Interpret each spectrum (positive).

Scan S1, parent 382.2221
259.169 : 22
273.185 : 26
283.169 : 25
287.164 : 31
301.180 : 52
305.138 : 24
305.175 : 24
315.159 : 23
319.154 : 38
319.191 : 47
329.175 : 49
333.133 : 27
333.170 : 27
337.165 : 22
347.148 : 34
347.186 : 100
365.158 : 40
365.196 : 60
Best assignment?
Ion C20H32NO6+, likely [M+NH4]+ of C20H28O6; structure open. Estimated probability 0.95. RT = 486 s.
Peak formulas, by exact mass: 365.196 = C20H29O6+ (loss of NH3); 347.186 = C20H27O5+ (loss of H2O + NH3); 337.165 = C18H25O6+ (loss of C2H7N); 333.170 = C19H25O5+ (loss of CH7NO); 319.191 = C19H27O4+ (loss of CH5NO2); 319.154 = C18H23O5+ (loss of C2H9NO); 315.159 = C19H23O4+ (loss of CH9NO2); 305.175 = C18H25O4+ (loss of C2H7NO2); 305.138 = C17H21O5+ (loss of C3H11NO); 301.180 = C19H25O3+ (loss of CH7NO3); 283.169 = C19H23O2+ (loss of CH9NO4); 273.185 = C18H25O2+

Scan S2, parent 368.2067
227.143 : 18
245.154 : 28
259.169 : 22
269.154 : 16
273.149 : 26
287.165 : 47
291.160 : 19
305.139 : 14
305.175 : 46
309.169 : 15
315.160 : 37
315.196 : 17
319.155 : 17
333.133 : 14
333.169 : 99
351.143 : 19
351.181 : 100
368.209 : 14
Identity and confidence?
Ion C19H30NO6+, likely [M+NH4]+ of C19H26O6; structure open. Estimated probability 0.98. RT = 452 s.
Peak formulas, by exact mass: 368.209 = precursor; 351.181 = C19H27O6+ (loss of NH3); 319.155 = C18H23O5+ (loss of CH7NO); 315.160 = C19H23O4+ (loss of 2 H2O + NH3); 305.175 = C18H25O4+ (loss of CH5NO2); 305.139 = C17H21O5+ (loss of C2H9NO); 291.160 = C17H23O4+ (loss of C2H7NO2); 287.165 = C18H23O3+ (loss of CH7NO3); 273.149 = C17H21O3+ (loss of C2H9NO3); 269.154 = C18H21O2+ (loss of CH9NO4); 259.169 = C17H23O2+; 245.154 = C16H21O2+; 227.143 = C16H19O+

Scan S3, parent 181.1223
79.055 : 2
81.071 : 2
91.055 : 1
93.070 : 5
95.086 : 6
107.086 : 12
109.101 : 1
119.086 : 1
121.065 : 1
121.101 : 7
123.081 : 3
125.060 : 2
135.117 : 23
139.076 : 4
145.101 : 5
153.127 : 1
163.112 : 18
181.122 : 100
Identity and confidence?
Dihydroactinidiolide, C11H16O2, [M+H]+, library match (level 2). SMILES CC1(C)CCCC2(C)OC(=O)C=C12. Compound class: Organoheterocyclic compounds > Benzofurans. RT = 468 s.
Peak formulas, by exact mass: 181.122 = precursor; 163.112 = C11H15O+ (loss of H2O); 153.127 = C10H17O+ (loss of CO); 145.101 = C11H13+ (loss of 2 H2O); 139.076 = C8H11O2+ (loss of C3H6); 135.117 = C10H15+ (loss of CH2O2); 125.060 = C7H9O2+ (loss of C4H8); 123.081 = C8H11O+ (loss of C3H6O); 121.101 = C9H13+ (loss of C2H4O2); 121.065 = C8H9O+ (loss of C3H8O); 119.086 = C9H11+ (loss of C2H6O2); 109.101 = C8H13+ (loss of C3H4O2); 107.086 = C8H11+ (loss of C3H6O2); 95.086 = C7H11+ (loss of C4H6O2); 93.070 = C7H9+ (loss of C4H8O2); 91.055 = C7H7+ (loss of C4H10O2); 81.071 = C6H9+; 79.055 = C6H7+

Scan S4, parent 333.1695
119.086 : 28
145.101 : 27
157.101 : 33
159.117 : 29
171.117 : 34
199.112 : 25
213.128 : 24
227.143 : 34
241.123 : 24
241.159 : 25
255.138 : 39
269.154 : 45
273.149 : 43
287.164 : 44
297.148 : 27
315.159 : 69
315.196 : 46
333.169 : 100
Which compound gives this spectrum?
Composition C19H25O5+; not identified further. Estimated probability 1.00. RT = 488 s.
Peak formulas, by exact mass: 333.169 = precursor; 315.159 = C19H23O4+ (loss of H2O); 287.164 = C18H23O3+ (loss of CH2O2); 273.149 = C17H21O3+ (loss of C2H4O2); 255.138 = C17H19O2+ (loss of C2H6O3); 241.123 = C16H17O2+ (loss of C3H8O3); 227.143 = C16H19O+; 213.128 = C15H17O+; 199.112 = C14H15O+; 171.117 = C13H15+; 159.117 = C12H15+; 157.101 = C12H13+; 145.101 = C11H13+; 119.086 = C9H11+

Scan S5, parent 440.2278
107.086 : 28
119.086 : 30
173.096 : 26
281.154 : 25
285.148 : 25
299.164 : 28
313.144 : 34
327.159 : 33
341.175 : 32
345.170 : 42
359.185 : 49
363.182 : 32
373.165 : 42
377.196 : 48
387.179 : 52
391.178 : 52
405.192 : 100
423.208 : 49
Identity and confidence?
Ion C22H34NO8+, likely [M+NH4]+ of C22H30O8; structure open. Estimated probability 0.97. RT = 471 s.
Peak formulas, by exact mass: 405.192 = C22H29O7+ (loss of H2O + NH3); 391.178 = C21H27O7+ (loss of CH7NO); 377.196 = C21H29O6+ (loss of CH5NO2); 373.165 = C21H25O6+ (loss of CH9NO2); 363.182 = C20H27O6+ (loss of C2H7NO2); 359.185 = C21H27O5+ (loss of CH7NO3); 345.170 = C20H25O5+ (loss of C2H9NO3); 341.175 = C21H25O4+ (loss of CH9NO4); 313.144 = C19H21O4+; 281.154 = C19H21O2+; 173.096 = C12H13O+; 119.086 = C9H11+; 107.086 = C8H11+

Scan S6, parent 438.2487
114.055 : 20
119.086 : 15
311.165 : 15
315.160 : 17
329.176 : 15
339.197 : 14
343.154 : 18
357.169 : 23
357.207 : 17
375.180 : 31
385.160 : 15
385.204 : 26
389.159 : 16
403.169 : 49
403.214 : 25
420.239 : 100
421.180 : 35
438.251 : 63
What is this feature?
Composition C23H36NO7+; not identified further. Estimated probability 0.96. RT = 459 s.
Peak formulas, by exact mass: 438.251 = precursor; 420.239 = C23H34NO6+ (loss of H2O); 403.214 = C23H31O6+ (loss of H2O + NH3); 375.180 = C21H27O6+ (loss of C2H9NO); 357.207 = C22H29O4+ (loss of CH7NO3); 343.154 = C20H23O5+ (loss of C3H13NO2); 339.197 = C22H27O3+ (loss of CH9NO4); 329.176 = C20H25O4+; 311.165 = C20H23O3+; 119.086 = C9H11+

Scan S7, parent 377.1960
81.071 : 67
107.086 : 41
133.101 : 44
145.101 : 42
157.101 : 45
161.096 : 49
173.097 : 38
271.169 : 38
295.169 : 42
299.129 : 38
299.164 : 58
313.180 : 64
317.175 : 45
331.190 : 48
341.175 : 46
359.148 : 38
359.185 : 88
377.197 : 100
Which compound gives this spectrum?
Composition C21H29O6+; not identified further. Estimated probability 1.00. RT = 465 s.
Peak formulas, by exact mass: 377.197 = precursor; 359.185 = C21H27O5+ (loss of H2O); 341.175 = C21H25O4+ (loss of 2 H2O); 317.175 = C19H25O4+ (loss of C2H4O2); 313.180 = C20H25O3+ (loss of CH2O2 + H2O); 299.129 = C18H19O4+ (loss of C3H10O2); 295.169 = C20H23O2+ (loss of CH6O4); 173.097 = C12H13O+; 161.096 = C11H13O+; 157.101 = C12H13+; 145.101 = C11H13+; 133.101 = C10H13+; 107.086 = C8H11+; 81.071 = C6H9+

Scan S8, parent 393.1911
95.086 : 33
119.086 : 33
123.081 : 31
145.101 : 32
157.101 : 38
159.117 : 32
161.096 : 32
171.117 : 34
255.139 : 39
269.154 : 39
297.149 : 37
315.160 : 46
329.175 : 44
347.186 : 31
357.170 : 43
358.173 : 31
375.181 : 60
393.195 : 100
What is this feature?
No confident match or formula. RT = 458 s

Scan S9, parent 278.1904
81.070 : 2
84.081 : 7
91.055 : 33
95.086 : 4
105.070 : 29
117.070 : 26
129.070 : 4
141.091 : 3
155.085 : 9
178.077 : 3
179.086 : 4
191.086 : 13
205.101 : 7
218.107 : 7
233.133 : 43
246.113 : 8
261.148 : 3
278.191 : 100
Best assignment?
Composition C20H24N+; not identified further. Likely class: Dibenzocycloheptenes. Estimated probability 1.00. RT = 454 s.
Peak formulas, by exact mass: 278.191 = precursor; 233.133 = C18H17+ (loss of C2H7N); 205.101 = C16H13+ (loss of C4H11N); 191.086 = C15H11+ (loss of C5H13N); 179.086 = C14H11+ (loss of C6H13N); 155.085 = C12H11+; 129.070 = C10H9+; 117.070 = C9H9+; 105.070 = C8H9+; 95.086 = C7H11+; 91.055 = C7H7+; 84.081 = C5H10N+; 81.070 = C6H9+

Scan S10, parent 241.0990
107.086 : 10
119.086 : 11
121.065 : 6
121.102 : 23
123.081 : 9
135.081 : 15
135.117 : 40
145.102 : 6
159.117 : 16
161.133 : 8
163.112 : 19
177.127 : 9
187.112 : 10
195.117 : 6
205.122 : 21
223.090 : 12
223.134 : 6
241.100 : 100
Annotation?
Composition C13H18ClO2+; not identified further. Estimated probability 0.99. RT = 489 s.
Peak formulas, by exact mass: 241.100 = precursor; 223.090 = C13H16ClO+ (loss of H2O); 205.122 = C13H17O2+ (loss of HCl); 187.112 = C13H15O+ (loss of H3ClO); 177.127 = C12H17O+ (loss of CHClO); 163.112 = C11H15O+ (loss of C2H3ClO); 161.133 = C12H17+ (loss of CHClO2); 159.117 = C12H15+ (loss of CH3ClO2); 145.102 = C11H13+ (loss of C2H5ClO2); 135.117 = C10H15+; 135.081 = C9H11O+; 123.081 = C8H11O+; 121.102 = C9H13+; 121.065 = C8H9O+; 119.086 = C9H11+; 107.086 = C8H11+

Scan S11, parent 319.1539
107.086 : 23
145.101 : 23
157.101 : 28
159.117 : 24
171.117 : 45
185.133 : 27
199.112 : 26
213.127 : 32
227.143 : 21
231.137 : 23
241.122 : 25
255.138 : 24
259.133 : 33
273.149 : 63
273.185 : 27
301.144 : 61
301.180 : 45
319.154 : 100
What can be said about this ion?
Composition C18H23O5+; not identified further. Estimated probability 1.00. RT = 470 s.
Peak formulas, by exact mass: 319.154 = precursor; 301.144 = C18H21O4+ (loss of H2O); 273.149 = C17H21O3+ (loss of CH2O2); 259.133 = C16H19O3+ (loss of C2H4O2); 255.138 = C17H19O2+ (loss of CH2O2 + H2O); 241.122 = C16H17O2+ (loss of C2H6O3); 227.143 = C16H19O+ (loss of C2H4O4); 213.127 = C15H17O+; 199.112 = C14H15O+; 185.133 = C14H17+; 171.117 = C13H15+; 159.117 = C12H15+; 157.101 = C12H13+; 145.101 = C11H13+; 107.086 = C8H11+

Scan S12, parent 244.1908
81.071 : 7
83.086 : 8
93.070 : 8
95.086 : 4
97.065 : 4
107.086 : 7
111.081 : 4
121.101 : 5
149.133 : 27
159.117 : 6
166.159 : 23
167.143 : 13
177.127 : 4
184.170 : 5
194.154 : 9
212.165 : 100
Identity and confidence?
Ion C13H26NO3+, likely [M+H]+ of C13H25NO3; structure open. Likely class: Fatty Acyls. Estimated probability 1.00. RT = 498 s.
Peak formulas, by exact mass: 212.165 = C12H22NO2+ (loss of CH4O); 194.154 = C12H20NO+ (loss of CH6O2); 184.170 = C11H22NO+ (loss of C2H4O2); 167.143 = C11H19O+ (loss of C2H7NO2); 166.159 = C11H20N+ (loss of C2H6O3); 159.117 = C12H15+ (loss of CH11NO3); 149.133 = C11H17+ (loss of C2H9NO3); 121.101 = C9H13+; 107.086 = C8H11+; 95.086 = C7H11+; 93.070 = C7H9+; 83.086 = C6H11+; 81.071 = C6H9+

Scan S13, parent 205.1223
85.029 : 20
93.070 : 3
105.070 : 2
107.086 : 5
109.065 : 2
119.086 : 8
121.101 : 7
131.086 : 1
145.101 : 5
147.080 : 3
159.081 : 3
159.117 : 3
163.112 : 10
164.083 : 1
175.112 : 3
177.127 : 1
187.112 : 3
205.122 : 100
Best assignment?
Composition C13H17O2+; not identified further. Estimated probability 1.00. RT = 470 s.
Peak formulas, by exact mass: 205.122 = precursor; 187.112 = C13H15O+ (loss of H2O); 177.127 = C12H17O+ (loss of CO); 175.112 = C12H15O+ (loss of CH2O); 163.112 = C11H15O+ (loss of C2H2O); 159.117 = C12H15+ (loss of CH2O2); 159.081 = C11H11O+ (loss of C2H6O); 147.080 = C10H11O+ (loss of C3H6O); 145.101 = C11H13+ (loss of C2H4O2); 131.086 = C10H11+ (loss of C3H6O2); 121.101 = C9H13+ (loss of C4H4O2); 119.086 = C9H11+ (loss of C4H6O2); 109.065 = C7H9O+ (loss of C6H8O); 107.086 = C8H11+ (loss of C5H6O2); 105.070 = C8H9+; 93.070 = C7H9+; 85.029 = C4H5O2+

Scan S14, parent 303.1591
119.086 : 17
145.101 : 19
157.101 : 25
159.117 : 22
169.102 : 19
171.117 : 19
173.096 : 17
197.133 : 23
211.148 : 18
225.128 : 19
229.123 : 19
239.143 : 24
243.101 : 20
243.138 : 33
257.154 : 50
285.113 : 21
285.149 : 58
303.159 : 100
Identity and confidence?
Composition C18H23O4+; not identified further. Estimated probability 1.00. RT = 457 s.
Peak formulas, by exact mass: 303.159 = precursor; 285.149 = C18H21O3+ (loss of H2O); 257.154 = C17H21O2+ (loss of CH2O2); 239.143 = C17H19O+ (loss of CH2O2 + H2O); 229.123 = C15H17O2+ (loss of C3H6O2); 225.128 = C16H17O+ (loss of C2H6O3); 211.148 = C16H19+ (loss of C2H4O4); 197.133 = C15H17+; 173.096 = C12H13O+; 171.117 = C13H15+; 169.102 = C13H13+; 159.117 = C12H15+; 157.101 = C12H13+; 145.101 = C11H13+; 119.086 = C9H11+

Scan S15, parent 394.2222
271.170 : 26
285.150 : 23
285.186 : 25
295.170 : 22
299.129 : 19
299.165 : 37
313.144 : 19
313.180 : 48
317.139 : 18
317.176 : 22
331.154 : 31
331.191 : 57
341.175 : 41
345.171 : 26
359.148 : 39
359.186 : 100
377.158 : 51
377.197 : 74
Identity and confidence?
Ion C21H32NO6+, likely [M+NH4]+ of C21H28O6; structure open. Estimated probability 0.98. RT = 477 s.
Peak formulas, by exact mass: 377.197 = C21H29O6+ (loss of NH3); 359.186 = C21H27O5+ (loss of H2O + NH3); 345.171 = C20H25O5+ (loss of CH7NO); 341.175 = C21H25O4+ (loss of 2 H2O + NH3); 331.191 = C20H27O4+ (loss of CH5NO2); 331.154 = C19H23O5+ (loss of C2H9NO); 317.176 = C19H25O4+ (loss of C2H7NO2); 317.139 = C18H21O5+ (loss of C3H11NO); 313.180 = C20H25O3+ (loss of CH7NO3); 313.144 = C19H21O4+ (loss of C2H11NO2); 299.165 = C19H23O3+ (loss of C2H9NO3); 299.129 = C18H19O4+ (loss of C3H13NO2); 295.170 = C20H23O2+ (loss of CH9NO4); 285.186 = C19H25O2+; 285.150 = C18H21O3+; 271.170 = C18H23O2+

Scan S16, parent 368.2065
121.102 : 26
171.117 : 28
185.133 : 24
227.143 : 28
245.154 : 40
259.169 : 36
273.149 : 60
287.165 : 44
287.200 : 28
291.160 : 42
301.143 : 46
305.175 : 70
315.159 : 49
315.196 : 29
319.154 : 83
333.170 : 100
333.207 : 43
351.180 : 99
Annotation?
Ion C19H30NO6+, likely [M+NH4]+ of C19H26O6; structure open. Estimated probability 0.97. RT = 504 s.
Peak formulas, by exact mass: 351.180 = C19H27O6+ (loss of NH3); 333.170 = C19H25O5+ (loss of H2O + NH3); 315.159 = C19H23O4+ (loss of 2 H2O + NH3); 305.175 = C18H25O4+ (loss of CH5NO2); 291.160 = C17H23O4+ (loss of C2H7NO2); 287.165 = C18H23O3+ (loss of CH7NO3); 273.149 = C17H21O3+ (loss of C2H9NO3); 259.169 = C17H23O2+; 245.154 = C16H21O2+; 227.143 = C16H19O+; 185.133 = C14H17+; 171.117 = C13H15+; 121.102 = C9H13+

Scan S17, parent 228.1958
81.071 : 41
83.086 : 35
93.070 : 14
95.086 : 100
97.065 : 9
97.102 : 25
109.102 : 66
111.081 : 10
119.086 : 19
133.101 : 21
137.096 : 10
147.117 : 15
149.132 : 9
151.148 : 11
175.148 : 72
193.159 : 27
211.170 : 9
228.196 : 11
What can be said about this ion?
Composition C13H26NO2+; not identified further. Likely class: Fatty Acyls. Estimated probability 1.00. RT = 498 s.
Peak formulas, by exact mass: 228.196 = precursor; 211.170 = C13H23O2+ (loss of NH3); 193.159 = C13H21O+ (loss of H2O + NH3); 175.148 = C13H19+ (loss of 2 H2O + NH3); 151.148 = C11H19+ (loss of C2H7NO2); 149.132 = C11H17+ (loss of C2H9NO2); 147.117 = C11H15+ (loss of C2H11NO2); 133.101 = C10H13+ (loss of C3H13NO2); 119.086 = C9H11+; 111.081 = C7H11O+; 109.102 = C8H13+; 97.102 = C7H13+; 97.065 = C6H9O+; 95.086 = C7H11+; 93.070 = C7H9+; 83.086 = C6H11+; 81.071 = C6H9+

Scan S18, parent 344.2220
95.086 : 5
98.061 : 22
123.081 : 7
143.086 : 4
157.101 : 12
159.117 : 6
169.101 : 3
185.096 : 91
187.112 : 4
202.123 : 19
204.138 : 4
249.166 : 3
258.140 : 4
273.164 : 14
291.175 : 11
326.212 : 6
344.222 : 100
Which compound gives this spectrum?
Composition C21H30NO3+; not identified further. Estimated probability 1.00. RT = 489 s.
Peak formulas, by exact mass: 344.222 = precursor; 326.212 = C21H28NO2+ (loss of H2O); 291.175 = C21H23O+ (loss of 2 H2O + NH3); 273.164 = C21H21+ (loss of H9NO3); 204.138 = C13H18NO+; 202.123 = C13H16NO+; 185.096 = C13H13O+; 159.117 = C12H15+; 157.101 = C12H13+; 143.086 = C11H11+; 123.081 = C8H11O+; 98.061 = C5H8NO+; 95.086 = C7H11+

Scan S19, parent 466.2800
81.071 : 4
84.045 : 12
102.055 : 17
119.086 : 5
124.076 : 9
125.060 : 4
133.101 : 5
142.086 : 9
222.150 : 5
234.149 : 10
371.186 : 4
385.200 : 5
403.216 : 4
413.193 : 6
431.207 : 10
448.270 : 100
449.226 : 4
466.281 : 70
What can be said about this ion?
Composition C25H40NO7+; not identified further. Estimated probability 1.00. RT = 470 s.
Peak formulas, by exact mass: 466.281 = precursor; 448.270 = C25H38NO6+ (loss of H2O); 371.186 = C22H27O5+ (loss of C3H13NO2); 234.149 = C14H20NO2+; 222.150 = C13H20NO2+; 142.086 = C7H12NO2+; 133.101 = C10H13+; 124.076 = C7H10NO+; 119.086 = C9H11+; 102.055 = C4H8NO2+; 84.045 = C4H6NO+; 81.071 = C6H9+

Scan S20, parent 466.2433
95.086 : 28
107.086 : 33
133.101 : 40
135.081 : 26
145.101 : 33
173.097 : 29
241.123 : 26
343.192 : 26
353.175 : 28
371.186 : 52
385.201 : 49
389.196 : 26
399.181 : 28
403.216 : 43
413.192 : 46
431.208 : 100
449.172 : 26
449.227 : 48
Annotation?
Ion C24H36NO8+, likely [M+NH4]+ of C24H32O8; structure open. Estimated probability 0.96. RT = 478 s.
Peak formulas, by exact mass: 431.208 = C24H31O7+ (loss of H2O + NH3); 399.181 = C23H27O6+ (loss of CH9NO2); 389.196 = C22H29O6+ (loss of C2H7NO2); 385.201 = C23H29O5+ (loss of CH7NO3); 371.186 = C22H27O5+ (loss of C2H9NO3); 353.175 = C22H25O4+; 343.192 = C21H27O4+; 241.123 = C16H17O2+; 173.097 = C12H13O+; 145.101 = C11H13+; 135.081 = C9H11O+; 133.101 = C10H13+; 107.086 = C8H11+; 95.086 = C7H11+

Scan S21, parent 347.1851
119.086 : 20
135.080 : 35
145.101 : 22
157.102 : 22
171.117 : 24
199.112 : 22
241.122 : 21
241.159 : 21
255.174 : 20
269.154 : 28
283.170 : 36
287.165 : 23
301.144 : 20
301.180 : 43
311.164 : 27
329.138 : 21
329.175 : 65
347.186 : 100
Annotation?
Composition C20H27O5+; not identified further. Estimated probability 0.99. RT = 487 s.
Peak formulas, by exact mass: 347.186 = precursor; 329.175 = C20H25O4+ (loss of H2O); 311.164 = C20H23O3+ (loss of 2 H2O); 301.180 = C19H25O3+ (loss of CH2O2); 301.144 = C18H21O4+ (loss of C2H6O); 287.165 = C18H23O3+ (loss of C2H4O2); 283.170 = C19H23O2+ (loss of CH2O2 + H2O); 269.154 = C18H21O2+ (loss of C2H6O3); 241.159 = C17H21O+; 241.122 = C16H17O2+; 199.112 = C14H15O+; 171.117 = C13H15+; 157.102 = C12H13+; 145.101 = C11H13+; 135.080 = C9H11O+; 119.086 = C9H11+

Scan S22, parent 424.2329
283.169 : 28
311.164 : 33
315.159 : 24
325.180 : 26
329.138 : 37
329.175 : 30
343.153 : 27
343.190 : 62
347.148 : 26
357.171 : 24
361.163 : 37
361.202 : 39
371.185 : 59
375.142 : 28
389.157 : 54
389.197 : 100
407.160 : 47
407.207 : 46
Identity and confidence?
Ion C22H34NO7+, likely [M+NH4]+ of C22H30O7; structure open. Estimated probability 0.94. RT = 466 s.
Peak formulas, by exact mass: 407.207 = C22H31O7+ (loss of NH3); 389.197 = C22H29O6+ (loss of H2O + NH3); 371.185 = C22H27O5+ (loss of 2 H2O + NH3); 361.202 = C21H29O5+ (loss of CH5NO2); 357.171 = C21H25O5+ (loss of CH9NO2); 343.190 = C21H27O4+ (loss of CH7NO3); 329.175 = C20H25O4+ (loss of C2H9NO3); 315.159 = C19H23O4+; 311.164 = C20H23O3+; 283.169 = C19H23O2+

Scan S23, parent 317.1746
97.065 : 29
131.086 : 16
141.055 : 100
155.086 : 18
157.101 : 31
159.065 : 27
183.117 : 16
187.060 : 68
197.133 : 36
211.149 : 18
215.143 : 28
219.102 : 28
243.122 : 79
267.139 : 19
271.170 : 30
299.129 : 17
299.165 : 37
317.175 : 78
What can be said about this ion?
Composition C19H25O4+; not identified further. Estimated probability 0.99. RT = 462 s.
Peak formulas, by exact mass: 317.175 = precursor; 299.165 = C19H23O3+ (loss of H2O); 271.170 = C18H23O2+ (loss of CH2O2); 267.139 = C18H19O2+ (loss of CH6O2); 219.102 = C13H15O3+ (loss of C6H10O); 215.143 = C15H19O+; 211.149 = C16H19+; 197.133 = C15H17+; 183.117 = C14H15+; 159.065 = C7H11O4+; 157.101 = C12H13+; 155.086 = C12H11+; 141.055 = C7H9O3+; 131.086 = C10H11+; 97.065 = C6H9O+

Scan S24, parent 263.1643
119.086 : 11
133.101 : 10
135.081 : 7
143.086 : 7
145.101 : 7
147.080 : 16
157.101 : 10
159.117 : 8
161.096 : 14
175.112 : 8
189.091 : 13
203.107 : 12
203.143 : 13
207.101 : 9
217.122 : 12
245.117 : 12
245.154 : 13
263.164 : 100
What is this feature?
Composition C16H23O3+; not identified further. Estimated probability 1.00. RT = 457 s.
Peak formulas, by exact mass: 263.164 = precursor; 245.154 = C16H21O2+ (loss of H2O); 217.122 = C14H17O2+ (loss of C2H6O); 207.101 = C12H15O3+ (loss of C4H8); 203.143 = C14H19O+ (loss of C2H4O2); 203.107 = C13H15O2+ (loss of C3H8O); 189.091 = C12H13O2+ (loss of C4H10O); 175.112 = C12H15O+ (loss of C4H8O2); 161.096 = C11H13O+; 159.117 = C12H15+; 157.101 = C12H13+; 147.080 = C10H11O+; 145.101 = C11H13+; 143.086 = C11H11+; 135.081 = C9H11O+; 133.101 = C10H13+; 119.086 = C9H11+

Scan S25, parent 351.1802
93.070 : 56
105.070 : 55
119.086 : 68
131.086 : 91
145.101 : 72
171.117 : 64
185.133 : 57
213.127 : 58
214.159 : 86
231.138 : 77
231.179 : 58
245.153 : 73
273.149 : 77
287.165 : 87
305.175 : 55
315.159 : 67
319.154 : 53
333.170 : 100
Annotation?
Ion C19H27O6+, likely [M+H]+ of C19H26O6; structure open. Estimated probability 0.74. RT = 493 s.
Peak formulas, by exact mass: 333.170 = C19H25O5+ (loss of H2O); 319.154 = C18H23O5+ (loss of CH4O); 315.159 = C19H23O4+ (loss of 2 H2O); 305.175 = C18H25O4+ (loss of CH2O2); 287.165 = C18H23O3+ (loss of CH2O2 + H2O); 273.149 = C17H21O3+ (loss of C2H6O3); 231.138 = C15H19O2+; 185.133 = C14H17+; 171.117 = C13H15+; 145.101 = C11H13+; 131.086 = C10H11+; 119.086 = C9H11+; 105.070 = C8H9+; 93.070 = C7H9+

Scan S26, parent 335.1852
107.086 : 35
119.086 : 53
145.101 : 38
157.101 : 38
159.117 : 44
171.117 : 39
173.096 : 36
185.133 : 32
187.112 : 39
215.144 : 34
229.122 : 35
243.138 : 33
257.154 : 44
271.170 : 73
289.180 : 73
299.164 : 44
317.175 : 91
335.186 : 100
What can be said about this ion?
Composition C19H27O5+; not identified further. Estimated probability 1.00. RT = 494 s.
Peak formulas, by exact mass: 335.186 = precursor; 317.175 = C19H25O4+ (loss of H2O); 289.180 = C18H25O3+ (loss of CH2O2); 271.170 = C18H23O2+ (loss of CH2O2 + H2O); 257.154 = C17H21O2+ (loss of C2H6O3); 243.138 = C16H19O2+ (loss of C3H8O3); 229.122 = C15H17O2+; 215.144 = C15H19O+; 187.112 = C13H15O+; 185.133 = C14H17+; 173.096 = C12H13O+; 171.117 = C13H15+; 159.117 = C12H15+; 157.101 = C12H13+; 145.101 = C11H13+; 119.086 = C9H11+; 107.086 = C8H11+

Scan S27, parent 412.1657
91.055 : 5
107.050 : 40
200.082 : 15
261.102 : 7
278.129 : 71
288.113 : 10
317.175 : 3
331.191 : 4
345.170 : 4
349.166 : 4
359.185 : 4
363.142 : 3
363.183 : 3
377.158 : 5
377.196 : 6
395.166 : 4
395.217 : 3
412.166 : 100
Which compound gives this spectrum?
C25H21N3O3, seen as [M+H]+; assigned to Coelenteramide, O=C(Cc1ccc(O)cc1)Nc1ncc(-c2ccc(O)cc2)nc1Cc1ccccc1. Likely class: Benzene and substituted derivatives. Estimated probability 0.98. RT = 476 s.
Peak formulas, by exact mass: 412.166 = precursor; 278.129 = C17H16N3O+; 200.082 = C11H10N3O+; 107.050 = C7H7O+ hydroxybenzyl; 91.055 = C7H7+ benzyl/tropylium
Ranked candidates for C25H21N3O3 [M+H]+: Coelenteramide, O=C(Cc1ccc(O)cc1)Nc1ncc(-c2ccc(O)cc2)nc1Cc1ccccc1 (0.98); other (0.02)

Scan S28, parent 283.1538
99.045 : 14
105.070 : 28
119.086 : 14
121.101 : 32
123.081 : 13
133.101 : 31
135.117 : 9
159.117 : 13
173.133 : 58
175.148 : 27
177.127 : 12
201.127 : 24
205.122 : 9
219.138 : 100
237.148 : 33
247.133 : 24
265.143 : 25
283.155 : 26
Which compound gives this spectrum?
Ion C15H23O5+, likely [M+H]+ of C15H22O5; structure open. Estimated probability 0.95. RT = 502 s.
Peak formulas, by exact mass: 283.155 = precursor; 219.138 = C14H19O2+ (loss of CH2O2 + H2O); 205.122 = C13H17O2+ (loss of C2H6O3); 201.127 = C14H17O+ (loss of CH6O4); 177.127 = C12H17O+; 175.148 = C13H19+; 173.133 = C13H17+; 159.117 = C12H15+; 135.117 = C10H15+; 133.101 = C10H13+; 123.081 = C8H11O+; 121.101 = C9H13+; 119.086 = C9H11+; 105.070 = C8H9+; 99.045 = C5H7O2+

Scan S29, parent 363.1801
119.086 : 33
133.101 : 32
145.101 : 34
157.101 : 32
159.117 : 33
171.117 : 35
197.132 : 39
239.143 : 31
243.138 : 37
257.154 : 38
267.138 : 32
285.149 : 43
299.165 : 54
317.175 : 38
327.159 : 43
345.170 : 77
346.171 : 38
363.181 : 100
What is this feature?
Ion C20H27O6+, likely [M+H]+ of C20H26O6; structure open. Estimated probability 0.93. RT = 502 s.
Peak formulas, by exact mass: 363.181 = precursor; 345.170 = C20H25O5+ (loss of H2O); 299.165 = C19H23O3+ (loss of CH2O2 + H2O); 285.149 = C18H21O3+ (loss of C2H6O3); 267.138 = C18H19O2+ (loss of C2H8O4); 243.138 = C16H19O2+; 239.143 = C17H19O+; 197.132 = C15H17+; 171.117 = C13H15+; 159.117 = C12H15+; 157.101 = C12H13+; 145.101 = C11H13+; 133.101 = C10H13+; 119.086 = C9H11+

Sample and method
Source given for the study: environmental samples
MS platform: Q Exactive
Preparation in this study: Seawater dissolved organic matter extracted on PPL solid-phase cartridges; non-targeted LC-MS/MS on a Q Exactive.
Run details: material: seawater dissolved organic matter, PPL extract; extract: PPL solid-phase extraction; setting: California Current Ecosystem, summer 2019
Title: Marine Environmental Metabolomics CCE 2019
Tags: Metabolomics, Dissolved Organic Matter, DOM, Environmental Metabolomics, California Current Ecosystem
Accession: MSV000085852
